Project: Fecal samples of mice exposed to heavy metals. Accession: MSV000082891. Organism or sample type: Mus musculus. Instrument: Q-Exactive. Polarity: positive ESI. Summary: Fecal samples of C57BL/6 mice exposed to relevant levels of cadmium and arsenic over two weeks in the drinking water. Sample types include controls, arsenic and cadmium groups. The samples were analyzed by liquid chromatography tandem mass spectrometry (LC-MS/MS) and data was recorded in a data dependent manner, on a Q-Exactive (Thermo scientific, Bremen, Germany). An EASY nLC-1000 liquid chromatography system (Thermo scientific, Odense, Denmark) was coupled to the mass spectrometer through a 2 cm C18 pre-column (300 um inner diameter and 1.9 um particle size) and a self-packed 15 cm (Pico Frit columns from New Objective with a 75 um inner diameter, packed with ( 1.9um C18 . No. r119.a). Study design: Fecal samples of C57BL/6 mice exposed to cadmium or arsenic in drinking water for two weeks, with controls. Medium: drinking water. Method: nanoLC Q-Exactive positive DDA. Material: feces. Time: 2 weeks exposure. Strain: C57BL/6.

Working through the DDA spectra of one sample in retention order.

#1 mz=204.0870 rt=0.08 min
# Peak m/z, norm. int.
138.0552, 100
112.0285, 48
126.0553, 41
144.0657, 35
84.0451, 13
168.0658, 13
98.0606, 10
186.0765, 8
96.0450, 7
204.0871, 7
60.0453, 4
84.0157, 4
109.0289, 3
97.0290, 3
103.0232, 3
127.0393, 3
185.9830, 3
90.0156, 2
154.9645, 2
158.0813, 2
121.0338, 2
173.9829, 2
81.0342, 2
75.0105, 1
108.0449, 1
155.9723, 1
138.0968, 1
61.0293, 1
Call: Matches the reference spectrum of N-acetylglucosamine. Formula C8H15NO6, ion [M+H-H2O]+, structure CC(=O)NC1C(O)OC(CO)C(O)C1O. The spectrum does not separate it from N-Acetyl-D-Mannosamine (CC(O)=NC(C=O)C(O)C(O)C(O)CO).
Annotated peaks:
- m/z 60.0453 C2H6NO+
- m/z 61.0293 C2H5O2+
- m/z 81.0342 C5H5O+
- m/z 84.0451 C4H6NO+
- m/z 96.0450 C5H6NO+
- m/z 97.0290 C5H5O2+
- m/z 98.0606 C5H8NO+
- m/z 109.0289 C6H5O2+ (C2H9NO3 lost)
- m/z 126.0553 C6H8NO2+ (C2H6O3 lost)
- m/z 127.0393 C6H7O3+ (C2H7NO2 lost)
- m/z 138.0552 C7H8NO2+ (CH6O3 lost)
- m/z 144.0657 C6H10NO3+ (C2H4O2 lost)
- m/z 168.0658 C8H10NO3+ (2 H2O lost)
- m/z 186.0765 C8H12NO4+ (H2O lost)
- m/z 204.0871 C8H14NO5+ (precursor)

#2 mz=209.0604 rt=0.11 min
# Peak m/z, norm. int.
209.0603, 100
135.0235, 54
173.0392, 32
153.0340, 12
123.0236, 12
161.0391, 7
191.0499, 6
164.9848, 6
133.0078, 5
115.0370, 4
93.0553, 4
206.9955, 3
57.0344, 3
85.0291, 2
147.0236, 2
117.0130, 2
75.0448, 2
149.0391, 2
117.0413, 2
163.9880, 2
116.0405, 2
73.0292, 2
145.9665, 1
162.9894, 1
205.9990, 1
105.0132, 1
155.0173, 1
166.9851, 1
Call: The ion is best explained as C14H9O2+.

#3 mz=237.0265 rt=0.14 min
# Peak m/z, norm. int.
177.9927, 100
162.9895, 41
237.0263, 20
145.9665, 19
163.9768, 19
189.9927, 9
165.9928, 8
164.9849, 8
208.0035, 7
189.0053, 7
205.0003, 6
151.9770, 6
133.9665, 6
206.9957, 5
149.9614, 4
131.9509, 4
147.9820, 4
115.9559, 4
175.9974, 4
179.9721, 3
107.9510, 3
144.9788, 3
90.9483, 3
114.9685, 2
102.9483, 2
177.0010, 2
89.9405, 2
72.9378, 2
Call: Unassigned.

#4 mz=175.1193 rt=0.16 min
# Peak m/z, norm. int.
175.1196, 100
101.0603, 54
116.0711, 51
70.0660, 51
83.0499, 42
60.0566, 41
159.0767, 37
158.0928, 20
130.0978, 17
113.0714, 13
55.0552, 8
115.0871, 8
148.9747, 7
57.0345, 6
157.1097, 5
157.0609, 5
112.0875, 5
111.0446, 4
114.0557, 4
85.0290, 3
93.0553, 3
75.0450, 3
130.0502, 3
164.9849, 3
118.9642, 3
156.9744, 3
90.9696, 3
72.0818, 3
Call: Ion C6H15N4O2+, likely [M+H]+ of C6H14N4O2; structure open. Confidence 0.94.
Structure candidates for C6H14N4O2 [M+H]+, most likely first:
- Arginine, NC(N)=NCCCC(N)C(=O)O (0.17)
- not listed (0.83)
Annotated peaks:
- m/z 55.0552 C4H7+
- m/z 57.0345 C3H5O+
- m/z 70.0660 C4H8N+
- m/z 72.0818 C4H10N+
- m/z 75.0450 C3H7O2+
- m/z 85.0290 C4H5O2+ (C2H10N4 lost)
- m/z 112.0875 C5H10N3+ (CH5NO2 lost)
- m/z 113.0714 C5H9N2O+ (CH6N2O lost)
- m/z 114.0557 C5H8NO2+ (CH7N3 lost)
- m/z 115.0871 C5H11N2O+ (CH4N2O lost)
- m/z 116.0711 C5H10NO2+ (CH5N3 lost)
- m/z 130.0978 C5H12N3O+ (CH3NO lost)
- m/z 157.1097 C6H13N4O+ (H2O lost)
- m/z 158.0928 C6H12N3O2+ (NH3 lost)
- m/z 175.1196 C6H15N4O2+ (precursor)

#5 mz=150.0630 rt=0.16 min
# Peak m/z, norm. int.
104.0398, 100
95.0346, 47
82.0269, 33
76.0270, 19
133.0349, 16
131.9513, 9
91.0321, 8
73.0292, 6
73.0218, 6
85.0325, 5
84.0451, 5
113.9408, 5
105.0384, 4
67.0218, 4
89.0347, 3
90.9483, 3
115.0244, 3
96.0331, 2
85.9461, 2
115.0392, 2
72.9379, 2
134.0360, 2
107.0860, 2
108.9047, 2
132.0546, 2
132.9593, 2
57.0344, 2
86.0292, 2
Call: No confident match or formula.

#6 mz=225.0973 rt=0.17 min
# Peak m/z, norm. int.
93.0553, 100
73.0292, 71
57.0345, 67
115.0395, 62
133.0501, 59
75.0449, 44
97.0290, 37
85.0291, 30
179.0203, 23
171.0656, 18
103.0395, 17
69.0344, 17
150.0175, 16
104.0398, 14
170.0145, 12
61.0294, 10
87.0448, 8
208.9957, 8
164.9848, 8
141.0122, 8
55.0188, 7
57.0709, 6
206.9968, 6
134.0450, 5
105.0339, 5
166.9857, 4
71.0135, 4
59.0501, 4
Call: Ion C8H17O7+, likely [M+H]+ of C8H16O7; structure open. Class: Glycerolipids. Confidence 1.00.
Structure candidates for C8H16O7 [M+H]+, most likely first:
- 2-(2,3-dihydroxypropoxy)-5-(hydroxymethyl)oxolane-3,4-diol, OCC(O)COC1OC(CO)C(O)C1O (0.20)
- 2-(2,3-dihydroxypropoxy)oxane-3,4,5-triol, OCC(O)COC1OCC(O)C(O)C1O (0.10)
- 2-(1,3-dihydroxypropan-2-yloxy)oxane-3,4,5-triol, OCC(CO)OC1OCC(O)C(O)C1O (0.05)
- not listed (0.65)
Annotated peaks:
- m/z 55.0188 C3H3O+
- m/z 57.0345 C3H5O+
- m/z 57.0709 C4H9+
- m/z 61.0294 C2H5O2+
- m/z 69.0344 C4H5O+
- m/z 71.0135 C3H3O2+
- m/z 73.0292 C3H5O2+
- m/z 75.0449 C3H7O2+
- m/z 85.0291 C4H5O2+
- m/z 87.0448 C4H7O2+
- m/z 93.0553 C3H9O3+
- m/z 97.0290 C5H5O2+
- m/z 103.0395 C4H7O3+
- m/z 105.0339 C7H5O+
- m/z 115.0395 C5H7O3+
- m/z 133.0501 C5H9O4+ (C3H8O3 lost)
- m/z 171.0656 C8H11O4+ (3 H2O lost)

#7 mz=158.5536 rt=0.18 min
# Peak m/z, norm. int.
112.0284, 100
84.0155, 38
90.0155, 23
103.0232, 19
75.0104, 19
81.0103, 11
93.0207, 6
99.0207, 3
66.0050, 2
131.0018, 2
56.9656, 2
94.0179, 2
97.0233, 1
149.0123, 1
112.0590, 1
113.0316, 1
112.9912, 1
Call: No confident match or formula.

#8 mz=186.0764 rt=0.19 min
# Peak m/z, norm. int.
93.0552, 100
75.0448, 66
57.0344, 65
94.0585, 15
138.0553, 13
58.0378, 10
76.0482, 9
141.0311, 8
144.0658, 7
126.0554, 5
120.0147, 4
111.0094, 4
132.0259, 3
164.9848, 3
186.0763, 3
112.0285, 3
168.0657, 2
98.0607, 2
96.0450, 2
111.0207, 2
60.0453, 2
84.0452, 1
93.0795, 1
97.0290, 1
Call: Tentative composition C8H12NO4+. Confidence 0.77.
Annotated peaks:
- m/z 57.0344 C3H5O+
- m/z 75.0448 C3H7O2+
- m/z 93.0552 C3H9O3+ (C5H3NO lost)
- m/z 126.0554 C6H8NO2+ (C2H4O2 lost)
- m/z 138.0553 C7H8NO2+ (CH4O2 lost)
- m/z 144.0658 C6H10NO3+ (C2H2O lost)
- m/z 186.0763 C8H12NO4+ (precursor)
